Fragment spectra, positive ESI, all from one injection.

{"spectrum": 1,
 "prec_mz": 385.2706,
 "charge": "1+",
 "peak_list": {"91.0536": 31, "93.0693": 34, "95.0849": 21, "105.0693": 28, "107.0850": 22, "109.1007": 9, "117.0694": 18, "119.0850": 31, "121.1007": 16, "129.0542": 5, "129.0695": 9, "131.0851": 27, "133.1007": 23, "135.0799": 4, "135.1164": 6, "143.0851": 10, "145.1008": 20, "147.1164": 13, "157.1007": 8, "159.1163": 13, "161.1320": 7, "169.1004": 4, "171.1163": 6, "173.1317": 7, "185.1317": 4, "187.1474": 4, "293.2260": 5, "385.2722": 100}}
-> Ion formula C25H37O3+; adduct and structure open. RT 3651 s.
Peak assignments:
  91.0536: C7H7+
  93.0693: C7H9+
  95.0849: C7H11+
  105.0693: C8H9+
  107.0850: C8H11+
  109.1007: C8H13+
  117.0694: C9H9+
  119.0850: C9H11+
  121.1007: C9H13+
  129.0542: C6H9O3+
  129.0695: C10H9+
  131.0851: C10H11+
  133.1007: C10H13+
  135.0799: C9H11O+
  135.1164: C10H15+
  143.0851: C11H11+
  145.1008: C11H13+
  147.1164: C11H15+
  157.1007: C12H13+
  159.1163: C12H15+
  161.1320: C12H17+
  169.1004: C13H13+
  171.1163: C13H15+
  173.1317: C13H17+
  185.1317: C14H17+
  187.1474: C14H19+ loss of C11H18O3
  293.2260: C22H29+ loss of C3H8O3
  385.2722: C25H37O3+ (precursor)

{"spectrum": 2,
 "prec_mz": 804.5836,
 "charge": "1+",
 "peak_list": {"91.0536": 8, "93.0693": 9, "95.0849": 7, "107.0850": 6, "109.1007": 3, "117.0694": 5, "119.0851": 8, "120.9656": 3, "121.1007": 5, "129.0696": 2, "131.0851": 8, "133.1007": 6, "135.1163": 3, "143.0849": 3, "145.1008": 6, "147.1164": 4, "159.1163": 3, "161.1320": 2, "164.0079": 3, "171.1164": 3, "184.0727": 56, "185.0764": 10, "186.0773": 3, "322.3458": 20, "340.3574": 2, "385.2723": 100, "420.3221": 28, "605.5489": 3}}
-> Ion formula C47H83NO7P+; adduct and structure open. Class: Glycerophospholipids. RT 3633 s.
Peak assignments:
  91.0536: C7H7+
  93.0693: C7H9+
  95.0849: C7H11+
  107.0850: C8H11+
  117.0694: C9H9+
  119.0851: C9H11+
  121.1007: C9H13+
  131.0851: C10H11+
  133.1007: C10H13+
  145.1008: C11H13+
  147.1164: C11H15+
  184.0727: C5H15NO4P+
  322.3458: C22H44N+
  385.2723: C25H37O3+
  420.3221: C22H47NO4P+

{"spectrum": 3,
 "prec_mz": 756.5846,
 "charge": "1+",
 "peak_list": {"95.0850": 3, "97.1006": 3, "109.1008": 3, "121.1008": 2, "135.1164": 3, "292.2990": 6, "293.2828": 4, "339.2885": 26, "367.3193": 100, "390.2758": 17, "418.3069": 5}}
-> Ion formula C43H83NO7P+; adduct and structure open. Class: Glycerophospholipids. RT 3636 s.
Peak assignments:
  292.2990: C20H38N+
  339.2885: C21H39O3+
  367.3193: C23H43O3+
  390.2758: C20H41NO4P+
  418.3069: C22H45NO4P+

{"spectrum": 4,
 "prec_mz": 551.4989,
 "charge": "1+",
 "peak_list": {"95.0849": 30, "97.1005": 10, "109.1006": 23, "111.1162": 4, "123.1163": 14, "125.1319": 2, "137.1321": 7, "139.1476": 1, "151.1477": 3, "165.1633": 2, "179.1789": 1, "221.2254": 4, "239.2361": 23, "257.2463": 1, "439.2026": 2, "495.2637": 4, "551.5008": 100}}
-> Ion formula C35H67O4+; adduct and structure open. Class: Glycerolipids. RT 3667 s.
Peak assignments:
  95.0849: C7H11+
  97.1005: C7H13+
  109.1006: C8H13+
  111.1162: C8H15+
  123.1163: C9H15+
  125.1319: C9H17+
  137.1321: C10H17+
  151.1477: C11H19+
  165.1633: C12H21+
  221.2254: C16H29+
  239.2361: C16H31O+
  551.5008: C35H67O4+ (precursor)

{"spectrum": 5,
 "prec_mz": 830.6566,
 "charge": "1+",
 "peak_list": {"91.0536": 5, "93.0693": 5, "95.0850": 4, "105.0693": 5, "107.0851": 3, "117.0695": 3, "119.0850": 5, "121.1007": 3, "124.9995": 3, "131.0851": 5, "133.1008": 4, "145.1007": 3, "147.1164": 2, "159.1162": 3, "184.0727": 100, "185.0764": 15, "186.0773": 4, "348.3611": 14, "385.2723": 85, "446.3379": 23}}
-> [M+H]+ of PC 39:1, C47H92NO8P (rule-based lipid annotation). RT 3638 s.
Peak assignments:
  91.0536: C7H7+
  93.0693: C7H9+
  105.0693: C8H9+
  119.0850: C9H11+
  131.0851: C10H11+
  184.0727: C5H15NO4P+
  348.3611: C24H46N+
  385.2723: C25H37O3+
  446.3379: C24H49NO4P+

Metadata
Organism: Homo sapiens
Acquired on: LTQ Orbitrap Velos
Preparation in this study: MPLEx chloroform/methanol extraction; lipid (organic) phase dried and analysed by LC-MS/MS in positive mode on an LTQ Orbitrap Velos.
Sample metadata: treatment: icMERS-CoV infection; method: lipidomics, positive mode; time: 24 hours; material: Calu-3 2B4 cells
Data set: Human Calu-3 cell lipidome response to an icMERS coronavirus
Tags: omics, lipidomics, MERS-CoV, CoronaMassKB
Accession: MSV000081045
